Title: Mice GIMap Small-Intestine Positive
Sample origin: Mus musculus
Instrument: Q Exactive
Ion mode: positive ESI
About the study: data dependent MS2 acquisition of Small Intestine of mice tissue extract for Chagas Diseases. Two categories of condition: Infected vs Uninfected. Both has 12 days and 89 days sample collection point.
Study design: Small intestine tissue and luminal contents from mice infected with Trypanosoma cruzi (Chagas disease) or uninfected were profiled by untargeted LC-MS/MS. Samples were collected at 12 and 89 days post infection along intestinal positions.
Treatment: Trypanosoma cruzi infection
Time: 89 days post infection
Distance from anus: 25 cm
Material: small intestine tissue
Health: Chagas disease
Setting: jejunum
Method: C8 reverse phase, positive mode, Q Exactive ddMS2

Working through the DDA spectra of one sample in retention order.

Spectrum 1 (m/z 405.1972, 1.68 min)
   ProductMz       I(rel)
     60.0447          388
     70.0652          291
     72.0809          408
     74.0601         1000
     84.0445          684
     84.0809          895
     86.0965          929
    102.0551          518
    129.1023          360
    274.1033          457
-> C16H29N4O8+; most likely C16H28N4O8 as [M+H]+. No structure assigned. Likely class: Polypeptides.
Assigned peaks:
- 274.1033: C10H16N3O6+
- 129.1023: C6H13N2O+
- 102.0551: C4H8NO2+
- 86.0965: C5H12N+
- 84.0809: C5H10N+
- 84.0445: C4H6NO+
- 74.0601: C3H8NO+
- 72.0809: C4H10N+
- 70.0652: C4H8N+
- 60.0447: C2H6NO+

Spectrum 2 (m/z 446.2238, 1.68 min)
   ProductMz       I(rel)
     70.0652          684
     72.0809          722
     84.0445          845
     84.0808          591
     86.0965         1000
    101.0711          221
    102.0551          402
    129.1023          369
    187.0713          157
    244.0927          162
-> C18H32N5O8+; most likely C18H31N5O8 as [M+H]+. No structure assigned.
Assigned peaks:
- 244.0927: C9H14N3O5+
- 187.0713: C7H11N2O4+
- 129.1023: C6H13N2O+
- 102.0551: C4H8NO2+
- 101.0711: C4H9N2O+
- 86.0965: C5H12N+
- 84.0808: C5H10N+
- 84.0445: C4H6NO+
- 72.0809: C4H10N+
- 70.0652: C4H8N+

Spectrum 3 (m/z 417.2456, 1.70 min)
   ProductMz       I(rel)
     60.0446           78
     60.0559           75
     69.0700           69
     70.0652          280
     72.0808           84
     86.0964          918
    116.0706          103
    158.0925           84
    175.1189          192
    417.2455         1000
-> C17H33N6O6+; most likely C17H32N6O6 as [M+H]+. No structure assigned. Likely class: Polypeptides.
Assigned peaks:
- 417.2455: C17H33N6O6+ (precursor)
- 175.1189: C6H15N4O2+
- 158.0925: C6H12N3O2+
- 116.0706: C5H10NO2+
- 86.0964: C5H12N+
- 72.0808: C4H10N+
- 70.0652: C4H8N+
- 69.0700: C5H9+
- 60.0446: C2H6NO+

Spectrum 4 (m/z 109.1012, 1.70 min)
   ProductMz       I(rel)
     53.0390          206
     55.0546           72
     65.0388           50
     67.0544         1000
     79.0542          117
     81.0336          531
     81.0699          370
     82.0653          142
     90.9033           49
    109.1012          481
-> The ion is C8H13+. Possibly formed in the source.
Assigned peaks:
- 109.1012: C8H13+ (precursor)
- 81.0699: C6H9+
- 79.0542: C6H7+
- 67.0544: C5H7+
- 65.0388: C5H5+
- 55.0546: C4H7+
- 53.0390: C4H5+

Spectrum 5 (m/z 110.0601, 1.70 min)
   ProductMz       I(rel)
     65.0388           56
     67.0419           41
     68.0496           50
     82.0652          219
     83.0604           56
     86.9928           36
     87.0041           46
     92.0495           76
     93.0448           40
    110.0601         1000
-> The ion is C6H8NO+.
Assigned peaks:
- 110.0601: C6H8NO+ (precursor)
- 92.0495: C6H6N+
- 82.0652: C5H8N+
- 68.0496: C4H6N+
- 65.0388: C5H5+

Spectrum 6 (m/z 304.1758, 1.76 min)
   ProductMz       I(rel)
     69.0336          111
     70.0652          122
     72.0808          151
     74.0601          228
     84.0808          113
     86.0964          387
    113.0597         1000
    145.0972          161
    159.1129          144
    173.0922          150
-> The ion is C14H26NO6+.
Assigned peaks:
- 113.0597: C6H9O2+
- 69.0336: C4H5O+

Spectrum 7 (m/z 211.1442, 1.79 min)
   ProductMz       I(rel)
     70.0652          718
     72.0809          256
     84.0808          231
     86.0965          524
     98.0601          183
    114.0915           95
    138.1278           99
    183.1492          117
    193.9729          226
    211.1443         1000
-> The ion is C11H19N2O2+. Likely class: Carboxylic acids and derivatives.
Assigned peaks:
- 211.1443: C11H19N2O2+ (precursor)
- 183.1492: C10H19N2O+
- 138.1278: C9H16N+
- 114.0915: C6H12NO+
- 98.0601: C5H8NO+
- 86.0965: C5H12N+
- 84.0808: C5H10N+
- 72.0809: C4H10N+
- 70.0652: C4H8N+

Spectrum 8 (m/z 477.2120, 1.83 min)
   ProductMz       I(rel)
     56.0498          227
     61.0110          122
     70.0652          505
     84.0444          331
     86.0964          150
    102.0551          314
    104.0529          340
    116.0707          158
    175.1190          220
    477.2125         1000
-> C18H33N6O7S+; most likely C18H32N6O7S as [M+H]+. No structure assigned. Likely class: Polypeptides.
Assigned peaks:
- 477.2125: C18H33N6O7S+ (precursor)
- 175.1190: C6H15N4O2+
- 116.0707: C5H10NO2+
- 104.0529: C4H10NS+
- 102.0551: C4H8NO2+
- 86.0964: C5H12N+
- 84.0444: C4H6NO+
- 70.0652: C4H8N+
- 61.0110: C2H5S+
- 56.0498: C3H6N+
Chance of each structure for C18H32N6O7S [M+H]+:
- 0.11 CSCCC(NC(C)=O)C(=O)NC(CCC(=O)O)C(=O)NC(CCCNC(=N)N)C(=O)O (in silico)
- 0.89 something else

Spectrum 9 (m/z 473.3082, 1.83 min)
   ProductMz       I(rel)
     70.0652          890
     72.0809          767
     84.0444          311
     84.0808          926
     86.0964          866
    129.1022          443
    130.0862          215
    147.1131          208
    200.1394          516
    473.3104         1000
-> C21H41N6O6+; most likely C21H40N6O6 as [M+H]+. No structure assigned. Likely class: Polypeptides.
Assigned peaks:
- 473.3104: C21H41N6O6+ (precursor)
- 200.1394: C9H18N3O2+
- 147.1131: C6H15N2O2+
- 130.0862: C6H12NO2+
- 129.1022: C6H13N2O+
- 86.0964: C5H12N+
- 84.0808: C5H10N+
- 84.0444: C4H6NO+
- 72.0809: C4H10N+
- 70.0652: C4H8N+
Chance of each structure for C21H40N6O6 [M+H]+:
- 0.17 CC(C)CC(NC(=O)C(N)CC(N)=O)C(=O)NC(C(=O)NC(CCCCN)C(=O)O)C(C)C (in silico)
- 0.05 CCC(C)C(NC(=O)C(N)CC(N)=O)C(=O)NC(C(=O)NC(CCCCN)C(=O)O)C(C)C (in silico)
- 0.78 something else

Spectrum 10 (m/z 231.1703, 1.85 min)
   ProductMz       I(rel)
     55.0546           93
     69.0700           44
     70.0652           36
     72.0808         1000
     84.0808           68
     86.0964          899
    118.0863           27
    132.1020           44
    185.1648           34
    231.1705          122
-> Putatively ValylIsoleucine (C11H22N2O3, [M+H]+): CCC(C)C(NC(=O)C(N)C(C)C)C(=O)O Isomers are not excluded. Compound class: Organic acids and derivatives / Carboxylic acids and derivatives.
Assigned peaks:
- 231.1705: C11H23N2O3+ (precursor)
- 185.1648: C10H21N2O+
- 132.1020: C6H14NO2+
- 86.0964: C5H12N+
- 84.0808: C5H10N+
- 72.0808: C4H10N+
- 70.0652: C4H8N+
- 55.0546: C4H7+

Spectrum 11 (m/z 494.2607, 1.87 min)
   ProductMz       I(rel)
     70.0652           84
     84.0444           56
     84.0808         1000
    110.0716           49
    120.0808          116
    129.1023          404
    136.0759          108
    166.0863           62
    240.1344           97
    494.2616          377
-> The ion is C23H36N5O7+. Likely class: Carboxylic acids and derivatives.
Assigned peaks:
- 494.2616: C23H36N5O7+ (precursor)
- 240.1344: C11H18N3O3+
- 166.0863: C9H12NO2+
- 136.0759: C8H10NO+
- 129.1023: C6H13N2O+
- 120.0808: C8H10N+
- 110.0716: C5H8N3+
- 84.0808: C5H10N+
- 84.0444: C4H6NO+
- 70.0652: C4H8N+

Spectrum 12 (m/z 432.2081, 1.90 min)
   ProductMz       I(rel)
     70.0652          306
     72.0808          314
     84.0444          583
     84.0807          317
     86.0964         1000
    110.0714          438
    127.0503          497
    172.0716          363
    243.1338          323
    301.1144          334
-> C17H30N5O8+; most likely C17H29N5O8 as [M+H]+. No structure assigned.
Assigned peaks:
- 301.1144: C11H17N4O6+
- 243.1338: C11H19N2O4+
- 172.0716: C6H10N3O3+
- 127.0503: C5H7N2O2+
- 110.0714: C5H8N3+
- 86.0964: C5H12N+
- 84.0807: C5H10N+
- 84.0444: C4H6NO+
- 72.0808: C4H10N+
- 70.0652: C4H8N+
Chance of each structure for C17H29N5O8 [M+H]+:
- 0.06 CCC(C)C(NC(=O)C(CCC(=O)O)NC(=O)C(CC(N)=O)NC(=O)CN)C(=O)O (in silico)
- 0.05 CC(C)CC(NC(=O)C(CCC(=O)O)NC(=O)C(CC(N)=O)NC(=O)CN)C(=O)O (in silico)
- 0.89 something else

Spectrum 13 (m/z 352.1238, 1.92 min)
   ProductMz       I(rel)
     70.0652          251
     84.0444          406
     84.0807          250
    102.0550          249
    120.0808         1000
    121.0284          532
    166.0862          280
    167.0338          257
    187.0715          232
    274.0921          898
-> C13H22NO10+; most likely C13H21NO10 as [M+H]+. No structure assigned. Likely class: Organooxygen compounds.
Assigned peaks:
- 274.0921: C11H16NO7+
- 167.0338: C8H7O4+
- 166.0862: C9H12NO2+
- 121.0284: C7H5O2+
- 120.0808: C8H10N+
- 102.0550: C4H8NO2+
- 84.0807: C5H10N+
- 84.0444: C4H6NO+
- 70.0652: C4H8N+
Chance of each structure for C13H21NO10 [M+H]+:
- 0.25 N-Acetyl-9-O-acetylneuraminic acid, CC(=O)NC1C(O)CC(O)(C(=O)O)OC1C(O)C(O)COC(C)=O
- 0.11 CC(=O)NC1C(OC(C)=O)CC(O)(C(=O)O)OC1C(O)C(O)CO
- 0.11 7-O-Acetyl-N-acetylneuraminic acid, CC(=O)NC1C(O)CC(O)(C(=O)O)OC1C(OC(C)=O)C(O)CO
- 0.04 CC(=O)NC1C(O)CC(O)(C(=O)O)OC1C(O)C(CO)OC(C)=O
- 0.04 CC(=O)NC(C(O)CC(=O)C(=O)O)C(O)C(O)C(O)COC(C)=O
- 0.45 something else

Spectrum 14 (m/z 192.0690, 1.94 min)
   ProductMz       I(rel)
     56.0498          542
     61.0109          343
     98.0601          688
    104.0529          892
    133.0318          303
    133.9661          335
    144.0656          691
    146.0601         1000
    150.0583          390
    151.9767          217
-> Level 2: N-acetyl-dl-methionine | C7H13NO3S | [M+H]+ | CSCCC(NC(C)=O)C(=O)O.
Assigned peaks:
- 150.0583: C5H12NO2S+
- 144.0656: C6H10NO3+
- 133.0318: C5H9O2S+ from *C(CCSC)C(=O)O
- 104.0529: C4H10NS+
- 98.0601: C5H8NO+
- 61.0109: C2H5S+
- 56.0498: C3H6N+

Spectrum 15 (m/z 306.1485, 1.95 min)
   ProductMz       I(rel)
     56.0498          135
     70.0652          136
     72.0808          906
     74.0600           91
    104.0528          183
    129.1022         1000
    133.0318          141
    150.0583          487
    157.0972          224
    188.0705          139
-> C12H24N3O4S+; most likely C12H23N3O4S as [M+H]+. No structure assigned. Likely class: Carboxylic acids and derivatives.
Assigned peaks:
- 157.0972: C7H13N2O2+
- 150.0583: C5H12NO2S+
- 133.0318: C5H9O2S+
- 129.1022: C6H13N2O+
- 104.0528: C4H10NS+
- 74.0600: C3H8NO+
- 72.0808: C4H10N+
- 70.0652: C4H8N+
- 56.0498: C3H6N+
Chance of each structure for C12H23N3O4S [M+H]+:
- 0.23 Val-Gly-Met, CSCCC(NC(=O)CNC(=O)C(N)C(C)C)C(=O)O
- 0.10 Gly-Val-Met, CSCCC(NC(=O)C(NC(=O)CN)C(C)C)C(=O)O
- 0.67 something else

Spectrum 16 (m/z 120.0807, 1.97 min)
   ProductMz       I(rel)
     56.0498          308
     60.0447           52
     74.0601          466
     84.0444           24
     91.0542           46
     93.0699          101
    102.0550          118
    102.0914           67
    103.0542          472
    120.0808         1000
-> The ion is C8H10N+.
Assigned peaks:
- 120.0808: C8H10N+ (precursor)
- 103.0542: C8H7+
- 93.0699: C7H9+
- 91.0542: C7H7+
- 56.0498: C3H6N+

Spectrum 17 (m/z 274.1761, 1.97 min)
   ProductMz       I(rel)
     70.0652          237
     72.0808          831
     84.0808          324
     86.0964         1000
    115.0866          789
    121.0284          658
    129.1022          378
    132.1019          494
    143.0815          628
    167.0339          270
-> C12H24N3O4+; most likely C12H23N3O4 as [M+H]+. No structure assigned.
Assigned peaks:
- 143.0815: C6H11N2O2+
- 132.1019: C6H14NO2+
- 129.1022: C6H13N2O+
- 121.0284: C7H5O2+
- 115.0866: C5H11N2O+
- 86.0964: C5H12N+
- 84.0808: C5H10N+
- 72.0808: C4H10N+
- 70.0652: C4H8N+
Chance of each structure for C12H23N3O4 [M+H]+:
- 0.12 Ala-Ala-Ile, CCC(C)C(NC(=O)C(C)NC(=O)C(C)N)C(=O)O
- 0.12 Gly-Val-Val, CC(C)C(NC(=O)C(NC(=O)CN)C(C)C)C(=O)O
- 0.76 something else

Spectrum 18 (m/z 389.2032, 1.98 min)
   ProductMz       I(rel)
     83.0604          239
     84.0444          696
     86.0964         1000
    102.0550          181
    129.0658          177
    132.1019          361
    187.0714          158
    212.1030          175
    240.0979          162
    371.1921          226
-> C16H29N4O7+; most likely C16H28N4O7 as [M+H]+. No structure assigned. Likely class: Carboxylic acids and derivatives.
Assigned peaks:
- 371.1921: C16H27N4O6+
- 240.0979: C10H14N3O4+
- 212.1030: C9H14N3O3+
- 187.0714: C7H11N2O4+
- 132.1019: C6H14NO2+
- 129.0658: C5H9N2O2+
- 102.0550: C4H8NO2+
- 86.0964: C5H12N+
- 84.0444: C4H6NO+
- 83.0604: C4H7N2+
Chance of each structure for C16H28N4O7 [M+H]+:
- 0.34 Gln-Glu-Leu, CC(C)CC(NC(=O)C(CCC(=O)O)NC(=O)C(N)CCC(N)=O)C(=O)O
- 0.09 Gln-Glu-Ile, CCC(C)C(NC(=O)C(CCC(=O)O)NC(=O)C(N)CCC(N)=O)C(=O)O
- 0.08 Glu-Gln-Leu, CC(C)CC(NC(=O)C(CCC(N)=O)NC(=O)C(N)CCC(=O)O)C(=O)O
- 0.49 something else

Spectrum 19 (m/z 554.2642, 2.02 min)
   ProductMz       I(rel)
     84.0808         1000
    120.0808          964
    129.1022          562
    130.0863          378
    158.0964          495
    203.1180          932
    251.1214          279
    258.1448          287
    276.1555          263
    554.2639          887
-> C25H40N5O7S+; most likely C25H39N5O7S as [M+H]+. No structure assigned. Likely class: Polypeptides.
Assigned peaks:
- 554.2639: C25H40N5O7S+ (precursor)
- 276.1555: C11H22N3O5+
- 258.1448: C11H20N3O4+
- 251.1214: C13H19N2OS+
- 203.1180: C12H15N2O+
- 158.0964: C11H12N+
- 130.0863: C6H12NO2+
- 129.1022: C6H13N2O+
- 120.0808: C8H10N+
- 84.0808: C5H10N+
Chance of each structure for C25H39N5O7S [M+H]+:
- 0.21 CSCCC(NC(=O)C(N)Cc1ccccc1)C(=O)NC(CCC(=O)O)C(=O)NC(CCCCN)C(=O)O (in silico)
- 0.79 something else

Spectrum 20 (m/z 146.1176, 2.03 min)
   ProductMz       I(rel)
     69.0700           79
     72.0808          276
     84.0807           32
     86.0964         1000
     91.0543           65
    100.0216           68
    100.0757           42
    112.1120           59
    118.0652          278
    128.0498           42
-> The ion is C7H16NO2+.
Assigned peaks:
- 100.0757: C5H10NO+
- 86.0964: C5H12N+
- 72.0808: C4H10N+
- 69.0700: C5H9+

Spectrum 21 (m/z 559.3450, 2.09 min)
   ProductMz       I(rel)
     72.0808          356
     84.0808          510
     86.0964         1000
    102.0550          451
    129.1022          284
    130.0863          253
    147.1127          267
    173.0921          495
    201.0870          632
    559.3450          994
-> C25H47N6O8+; most likely C25H46N6O8 as [M+H]+. No structure assigned. Likely class: Carboxylic acids and derivatives.
Assigned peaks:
- 559.3450: C25H47N6O8+ (precursor)
- 201.0870: C8H13N2O4+
- 173.0921: C7H13N2O3+
- 147.1127: C6H15N2O2+
- 130.0863: C6H12NO2+
- 129.1022: C6H13N2O+
- 102.0550: C4H8NO2+
- 86.0964: C5H12N+
- 84.0808: C5H10N+
- 72.0808: C4H10N+
Chance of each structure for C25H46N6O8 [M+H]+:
- 0.14 CC(C)CC(NC(=O)C(CCC(=O)O)NC(=O)C(C)N)C(=O)NC(C(=O)NC(CCCCN)C(=O)O)C(C)C (in silico)
- 0.86 something else

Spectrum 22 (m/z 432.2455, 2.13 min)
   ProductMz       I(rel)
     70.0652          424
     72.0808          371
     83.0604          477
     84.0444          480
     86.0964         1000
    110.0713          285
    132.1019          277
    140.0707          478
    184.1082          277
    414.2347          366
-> C18H34N5O7+; most likely C18H33N5O7 as [M+H]+. No structure assigned.
Assigned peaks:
- 414.2347: C18H32N5O6+
- 184.1082: C8H14N3O2+
- 140.0707: C7H10NO2+
- 132.1019: C6H14NO2+
- 110.0713: C5H8N3+
- 86.0964: C5H12N+
- 84.0444: C4H6NO+
- 83.0604: C4H7N2+
- 72.0808: C4H10N+
- 70.0652: C4H8N+
Chance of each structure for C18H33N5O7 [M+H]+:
- 0.09 CC(C)CC(NC(=O)C(C)NC(=O)C(NC(=O)C(N)CCC(N)=O)C(C)O)C(=O)O (in silico)
- 0.03 CCC(C)C(NC(=O)C(C)NC(=O)C(NC(=O)C(N)CCC(N)=O)C(C)O)C(=O)O (in silico)
- 0.88 something else

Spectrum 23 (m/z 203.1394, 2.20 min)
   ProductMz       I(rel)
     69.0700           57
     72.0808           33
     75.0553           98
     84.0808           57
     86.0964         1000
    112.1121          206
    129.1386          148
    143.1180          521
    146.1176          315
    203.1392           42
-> The ion is C9H19N2O3+. Likely class: Carboxylic acids and derivatives.
Assigned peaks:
- 203.1392: C9H19N2O3+ (precursor)
- 146.1176: C7H16NO2+
- 143.1180: C7H15N2O+
- 129.1386: C7H17N2+
- 112.1121: C7H14N+
- 86.0964: C5H12N+
- 84.0808: C5H10N+
- 75.0553: C2H7N2O+
- 69.0700: C5H9+

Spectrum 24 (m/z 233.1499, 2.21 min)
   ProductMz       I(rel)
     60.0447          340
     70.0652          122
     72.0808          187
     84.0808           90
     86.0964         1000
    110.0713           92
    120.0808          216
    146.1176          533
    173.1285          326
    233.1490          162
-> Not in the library, but it fragments like Ser-Ile (CCC(C)C(NC(=O)C(N)CO)C(=O)O) offset by +14.0157 = +CH2. So [M+H]+ of C10H20N2O4. Most simply one more CH2 (methylated form or homolog), position undetermined. The link is tentative.
Assigned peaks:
- 233.1490: C10H21N2O4+ (precursor)
- 173.1285: C8H17N2O2+
- 146.1176: C7H16NO2+
- 86.0964: C5H12N+
- 84.0808: C5H10N+
- 72.0808: C4H10N+
- 70.0652: C4H8N+
- 60.0447: C2H6NO+

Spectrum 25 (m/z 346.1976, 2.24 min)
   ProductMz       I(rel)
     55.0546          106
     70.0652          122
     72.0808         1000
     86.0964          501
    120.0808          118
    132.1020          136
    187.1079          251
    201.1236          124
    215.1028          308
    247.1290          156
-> C15H28N3O6+; most likely C15H27N3O6 as [M+H]+. No structure assigned. Likely class: Polypeptides.
Assigned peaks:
- 247.1290: C10H19N2O5+
- 215.1028: C9H15N2O4+
- 201.1236: C9H17N2O3+
- 187.1079: C8H15N2O3+
- 132.1020: C6H14NO2+
- 120.0808: C8H10N+
- 86.0964: C5H12N+
- 72.0808: C4H10N+
- 70.0652: C4H8N+
- 55.0546: C4H7+
Chance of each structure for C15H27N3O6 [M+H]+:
- 0.09 Val-Asp-Ile, CCC(C)C(NC(=O)C(CC(=O)O)NC(=O)C(N)C(C)C)C(=O)O
- 0.07 Val-Asp-Leu, CC(C)CC(NC(=O)C(CC(=O)O)NC(=O)C(N)C(C)C)C(=O)O
- 0.84 something else

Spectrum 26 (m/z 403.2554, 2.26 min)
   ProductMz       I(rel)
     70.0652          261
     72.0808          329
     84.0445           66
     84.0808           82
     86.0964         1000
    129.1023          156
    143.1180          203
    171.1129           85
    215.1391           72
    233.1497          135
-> C18H35N4O6+; most likely C18H34N4O6 as [M+H]+. No structure assigned. Likely class: Polypeptides.
Assigned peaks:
- 233.1497: C10H21N2O4+
- 215.1391: C10H19N2O3+
- 171.1129: C8H15N2O2+
- 143.1180: C7H15N2O+
- 129.1023: C6H13N2O+
- 86.0964: C5H12N+
- 84.0808: C5H10N+
- 84.0445: C4H6NO+
- 72.0808: C4H10N+
- 70.0652: C4H8N+

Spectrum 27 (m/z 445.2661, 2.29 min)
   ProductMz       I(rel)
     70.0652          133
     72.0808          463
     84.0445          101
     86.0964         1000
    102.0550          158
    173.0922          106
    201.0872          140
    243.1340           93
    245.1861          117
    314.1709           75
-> C20H37N4O7+; most likely C20H36N4O7 as [M+H]+. No structure assigned. Likely class: Polypeptides.
Assigned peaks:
- 314.1709: C14H24N3O5+
- 245.1861: C12H25N2O3+
- 243.1340: C11H19N2O4+
- 201.0872: C8H13N2O4+
- 173.0922: C7H13N2O3+
- 102.0550: C4H8NO2+
- 86.0964: C5H12N+
- 84.0445: C4H6NO+
- 72.0808: C4H10N+
- 70.0652: C4H8N+

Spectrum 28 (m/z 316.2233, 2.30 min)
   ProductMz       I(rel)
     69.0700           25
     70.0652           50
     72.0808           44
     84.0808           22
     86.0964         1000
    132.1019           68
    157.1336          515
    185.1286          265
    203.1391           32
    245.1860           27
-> C15H30N3O4+; most likely C15H29N3O4 as [M+H]+. No structure assigned.
Assigned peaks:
- 185.1286: C9H17N2O2+
- 157.1336: C8H17N2O+
- 132.1019: C6H14NO2+
- 86.0964: C5H12N+
- 72.0808: C4H10N+
- 70.0652: C4H8N+
Chance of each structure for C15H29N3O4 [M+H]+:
- 0.08 Ala-Ile-Ile, CCC(C)C(NC(=O)C(NC(=O)C(C)N)C(C)CC)C(=O)O
- 0.06 Ala-Ile-Leu, CCC(C)C(NC(=O)C(C)N)C(=O)NC(CC(C)C)C(=O)O
- 0.05 Ala-Leu-Ile, CCC(C)C(NC(=O)C(CC(C)C)NC(=O)C(C)N)C(=O)O
- 0.03 Ala-Leu-Leu, CC(C)CC(NC(=O)C(CC(C)C)NC(=O)C(C)N)C(=O)O
- 0.78 something else

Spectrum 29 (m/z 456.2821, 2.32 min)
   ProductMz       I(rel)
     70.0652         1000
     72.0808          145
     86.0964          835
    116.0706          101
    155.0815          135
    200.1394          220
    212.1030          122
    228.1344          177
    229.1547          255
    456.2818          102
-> C21H38N5O6+; most likely C21H37N5O6 as [M+H]+. No structure assigned. Likely class: Polypeptides.
Assigned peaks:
- 456.2818: C21H38N5O6+ (precursor)
- 229.1547: C11H21N2O3+
- 228.1344: C10H18N3O3+
- 212.1030: C9H14N3O3+
- 200.1394: C9H18N3O2+
- 155.0815: C7H11N2O2+
- 116.0706: C5H10NO2+
- 86.0964: C5H12N+
- 72.0808: C4H10N+
- 70.0652: C4H8N+

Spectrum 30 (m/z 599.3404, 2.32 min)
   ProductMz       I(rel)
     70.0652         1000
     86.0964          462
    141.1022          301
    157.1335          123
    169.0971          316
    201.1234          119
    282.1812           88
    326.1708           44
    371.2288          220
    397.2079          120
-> C27H47N6O9+; most likely C27H46N6O9 as [M+H]+. No structure assigned. Likely class: Polypeptides.
Assigned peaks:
- 397.2079: C18H29N4O6+
- 326.1708: C15H24N3O5+
- 282.1812: C14H24N3O3+
- 201.1234: C9H17N2O3+
- 169.0971: C8H13N2O2+
- 157.1335: C8H17N2O+
- 141.1022: C7H13N2O+
- 86.0964: C5H12N+
- 70.0652: C4H8N+

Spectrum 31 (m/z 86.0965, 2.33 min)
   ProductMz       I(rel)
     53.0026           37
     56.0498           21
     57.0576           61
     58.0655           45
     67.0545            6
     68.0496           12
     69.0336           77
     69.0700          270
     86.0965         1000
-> The ion is C5H12N+. Possibly formed in the source.
Assigned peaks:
- 86.0965: C5H12N+ (precursor)
- 69.0700: C5H9+
- 58.0655: C3H8N+
- 56.0498: C3H6N+

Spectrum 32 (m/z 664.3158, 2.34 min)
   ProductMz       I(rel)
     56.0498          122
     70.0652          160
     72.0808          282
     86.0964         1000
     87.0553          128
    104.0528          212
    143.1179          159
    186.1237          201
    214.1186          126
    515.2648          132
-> C27H50N7O8S2+; most likely C27H49N7O8S2 as [M+H]+. No structure assigned. Likely class: Carboxylic acids and derivatives.
Assigned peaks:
- 515.2648: C22H39N6O6S+
- 214.1186: C9H16N3O3+
- 186.1237: C8H16N3O2+
- 143.1179: C7H15N2O+
- 104.0528: C4H10NS+
- 87.0553: C3H7N2O+
- 86.0964: C5H12N+
- 72.0808: C4H10N+
- 70.0652: C4H8N+
- 56.0498: C3H6N+
Chance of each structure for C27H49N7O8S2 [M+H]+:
- 0.12 CCC(C)C(NC(=O)CNC(=O)C(N)CCSC)C(=O)NC(CC(N)=O)C(=O)NC(C(=O)NC(CCSC)C(=O)O)C(C)C (in silico)
- 0.88 something else

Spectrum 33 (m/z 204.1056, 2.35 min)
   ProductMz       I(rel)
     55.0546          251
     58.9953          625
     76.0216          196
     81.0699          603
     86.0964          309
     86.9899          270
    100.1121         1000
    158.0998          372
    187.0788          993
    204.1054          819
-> C9H18NO2S+; most likely C9H17NO2S as [M+H]+. No structure assigned. Likely class: Carboxylic acids and derivatives.
Assigned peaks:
- 204.1054: C9H18NO2S+ (precursor)
- 187.0788: C9H15O2S+
- 158.0998: C8H16NS+
- 100.1121: C6H14N+
- 86.9899: C3H3OS+
- 86.0964: C5H12N+
- 81.0699: C6H9+
- 76.0216: C2H6NS+
- 58.9953: C2H3S+
- 55.0546: C4H7+
Chance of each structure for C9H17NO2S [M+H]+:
- 0.27 2-pentyl-1,3-thiazolidine-4-carboxylic acid, CCCCCC1NC(C(=O)O)CS1
- 0.12 2-pentan-2-yl-1,3-thiazolidine-4-carboxylic acid, CCCC(C)C1NC(C(=O)O)CS1
- 0.04 CC(C)CCC1NC(C(=O)O)CS1 (in silico)
- 0.03 CCC(C)CC1NC(C(=O)O)CS1 (in silico)
- 0.54 something else

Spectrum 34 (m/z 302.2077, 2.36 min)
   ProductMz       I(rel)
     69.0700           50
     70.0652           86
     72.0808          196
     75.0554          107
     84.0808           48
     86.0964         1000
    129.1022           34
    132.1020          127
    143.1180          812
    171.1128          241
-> C14H28N3O4+; most likely C14H27N3O4 as [M+H]+. No structure assigned.
Assigned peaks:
- 171.1128: C8H15N2O2+
- 143.1180: C7H15N2O+
- 132.1020: C6H14NO2+
- 86.0964: C5H12N+
- 84.0808: C5H10N+
- 75.0554: C2H7N2O+
- 72.0808: C4H10N+
- 70.0652: C4H8N+
- 69.0700: C5H9+
Chance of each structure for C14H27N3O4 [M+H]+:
- 0.17 Gly-Ile-Ile, CCC(C)C(NC(=O)C(NC(=O)CN)C(C)CC)C(=O)O
- 0.05 Gly-Leu-Ile, CCC(C)C(NC(=O)C(CC(C)C)NC(=O)CN)C(=O)O
- 0.04 Gly-Ile-Leu, CCC(C)C(NC(=O)CN)C(=O)NC(CC(C)C)C(=O)O
- 0.74 something else

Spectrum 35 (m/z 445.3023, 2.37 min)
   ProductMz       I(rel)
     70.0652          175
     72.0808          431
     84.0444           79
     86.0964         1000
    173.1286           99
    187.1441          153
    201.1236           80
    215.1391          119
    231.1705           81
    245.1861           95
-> C21H41N4O6+; most likely C21H40N4O6 as [M+H]+. No structure assigned.
Assigned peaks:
- 245.1861: C12H25N2O3+
- 231.1705: C11H23N2O3+
- 215.1391: C10H19N2O3+
- 201.1236: C9H17N2O3+
- 187.1441: C9H19N2O2+
- 173.1286: C8H17N2O2+
- 86.0964: C5H12N+
- 84.0444: C4H6NO+
- 72.0808: C4H10N+
- 70.0652: C4H8N+

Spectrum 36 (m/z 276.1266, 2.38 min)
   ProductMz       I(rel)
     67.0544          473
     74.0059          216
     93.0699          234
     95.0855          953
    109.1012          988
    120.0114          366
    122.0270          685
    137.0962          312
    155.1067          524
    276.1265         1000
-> The ion is C12H22NO4S+. Likely class: Carboxylic acids and derivatives.
Assigned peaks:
- 276.1265: C12H22NO4S+ (precursor)
- 155.1067: C9H15O2+
- 137.0962: C9H13O+
- 122.0270: C3H8NO2S+
- 120.0114: C3H6NO2S+
- 109.1012: C8H13+
- 95.0855: C7H11+
- 93.0699: C7H9+
- 74.0059: C2H4NS+
- 67.0544: C5H7+

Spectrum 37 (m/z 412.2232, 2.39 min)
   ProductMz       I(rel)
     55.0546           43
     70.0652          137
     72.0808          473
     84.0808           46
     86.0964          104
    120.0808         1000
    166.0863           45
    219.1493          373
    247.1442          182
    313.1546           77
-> C23H30N3O4+; most likely C23H29N3O4 as [M+H]+. No structure assigned.
Assigned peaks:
- 313.1546: C18H21N2O3+
- 247.1442: C14H19N2O2+
- 219.1493: C13H19N2O+
- 166.0863: C9H12NO2+
- 120.0808: C8H10N+
- 86.0964: C5H12N+
- 84.0808: C5H10N+
- 72.0808: C4H10N+
- 70.0652: C4H8N+
- 55.0546: C4H7+
Chance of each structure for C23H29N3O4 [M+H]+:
- 0.30 Val-Phe-Phe, CC(C)C(N)C(=O)NC(Cc1ccccc1)C(=O)NC(Cc1ccccc1)C(=O)O
- 0.04 Phe-Val-Phe, CC(C)C(NC(=O)C(N)Cc1ccccc1)C(=O)NC(Cc1ccccc1)C(=O)O
- 0.66 something else

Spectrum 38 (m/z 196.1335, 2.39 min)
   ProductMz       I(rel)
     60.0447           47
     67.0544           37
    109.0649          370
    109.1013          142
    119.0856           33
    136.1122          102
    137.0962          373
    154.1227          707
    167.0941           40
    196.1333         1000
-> The ion is C11H18NO2+.
Assigned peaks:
- 196.1333: C11H18NO2+ (precursor)
- 154.1227: C9H16NO+
- 137.0962: C9H13O+
- 136.1122: C9H14N+
- 119.0856: C9H11+
- 109.1013: C8H13+
- 109.0649: C7H9O+
- 67.0544: C5H7+
- 60.0447: C2H6NO+
